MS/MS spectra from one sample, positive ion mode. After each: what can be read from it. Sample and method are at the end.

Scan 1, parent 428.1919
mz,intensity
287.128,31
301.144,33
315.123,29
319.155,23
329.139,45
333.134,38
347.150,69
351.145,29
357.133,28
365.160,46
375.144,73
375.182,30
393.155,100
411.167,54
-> Ion C20H30NO9+, likely [M+NH4]+ of C20H26O9; structure open. (p = 1.00). Eluted at 5.4 min.
Peaks:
  393.155 C20H25O8+ (H2O + NH3 lost)
  375.144 C20H23O7+ (2 H2O + NH3 lost)
  365.160 C19H25O7+ (CH5NO2 lost)
  357.133 C20H21O6+ (H9NO3 lost)
  351.145 C18H23O7+ (C2H7NO2 lost)
  347.150 C19H23O6+ (CH7NO3 lost)
  333.134 C18H21O6+ (C2H9NO3 lost)
  329.139 C19H21O5+ (CH9NO4 lost)
  319.155 C18H23O5+
  315.123 C18H19O5+
  301.144 C18H21O4+
  287.128 C17H19O4+

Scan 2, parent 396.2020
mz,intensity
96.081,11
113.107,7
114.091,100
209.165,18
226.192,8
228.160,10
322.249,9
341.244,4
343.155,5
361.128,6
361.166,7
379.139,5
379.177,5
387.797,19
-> Composition C20H30NO7+; not identified further. (p = 0.97). Eluted at 5.4 min.
Peaks:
  379.177 C20H27O7+ (NH3 lost)
  361.166 C20H25O6+ (H2O + NH3 lost)
  343.155 C20H23O5+ (2 H2O + NH3 lost)
  228.160 C12H22NO3+

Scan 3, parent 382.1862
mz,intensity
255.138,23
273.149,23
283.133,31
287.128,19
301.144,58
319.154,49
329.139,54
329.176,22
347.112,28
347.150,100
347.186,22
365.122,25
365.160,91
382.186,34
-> Composition C19H28NO7+; not identified further. (p = 1.00). Eluted at 5.4 min.
Peaks:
  382.186 precursor
  365.160 C19H25O7+ (NH3 lost)
  347.150 C19H23O6+ (H2O + NH3 lost)
  329.139 C19H21O5+ (2 H2O + NH3 lost)
  319.154 C18H23O5+ (CH5NO2 lost)
  301.144 C18H21O4+ (CH7NO3 lost)
  287.128 C17H19O4+ (C2H9NO3 lost)
  283.133 C18H19O3+ (CH9NO4 lost)
  273.149 C17H21O3+
  255.138 C17H19O2+

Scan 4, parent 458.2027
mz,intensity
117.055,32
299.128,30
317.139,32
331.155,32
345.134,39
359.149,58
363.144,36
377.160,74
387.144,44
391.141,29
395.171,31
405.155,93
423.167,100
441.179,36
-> Composition C21H32NO10+; not identified further. (p = 1.00). Eluted at 5.4 min.
Peaks:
  423.167 C21H27O9+ (H2O + NH3 lost)
  405.155 C21H25O8+ (2 H2O + NH3 lost)
  395.171 C20H27O8+ (CH5NO2 lost)
  391.141 C20H23O8+ (CH9NO2 lost)
  387.144 C21H23O7+ (H9NO3 lost)
  377.160 C20H25O7+ (CH7NO3 lost)
  363.144 C19H23O7+ (C2H9NO3 lost)
  359.149 C20H23O6+ (CH9NO4 lost)
  345.134 C19H21O6+
  331.155 C19H23O5+
  317.139 C18H21O5+
  299.128 C18H19O4+
  117.055 C5H9O3+

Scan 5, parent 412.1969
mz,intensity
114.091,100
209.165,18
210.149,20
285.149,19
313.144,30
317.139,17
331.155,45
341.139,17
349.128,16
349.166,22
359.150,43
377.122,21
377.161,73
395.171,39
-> Composition C20H30NO8+; not identified further. (p = 1.00). Eluted at 5.4 min.
Peaks:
  395.171 C20H27O8+ (NH3 lost)
  377.161 C20H25O7+ (H2O + NH3 lost)
  359.150 C20H23O6+ (2 H2O + NH3 lost)
  349.166 C19H25O6+ (CH5NO2 lost)
  349.128 C18H21O7+ (C2H9NO lost)
  341.139 C20H21O5+ (H9NO3 lost)
  331.155 C19H23O5+ (CH7NO3 lost)
  317.139 C18H21O5+ (C2H9NO3 lost)
  313.144 C19H21O4+ (CH9NO4 lost)
  285.149 C18H21O3+
  210.149 C12H20NO2+

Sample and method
Source given for the study: environmental samples
MS platform: Q Exactive
Study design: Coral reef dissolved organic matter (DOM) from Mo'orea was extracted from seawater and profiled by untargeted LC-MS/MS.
Material: seawater DOM (PPL extract)
Setting: coral reef, Mo'orea
Method: Q Exactive LC-MS/MS, PPL extract
Dataset: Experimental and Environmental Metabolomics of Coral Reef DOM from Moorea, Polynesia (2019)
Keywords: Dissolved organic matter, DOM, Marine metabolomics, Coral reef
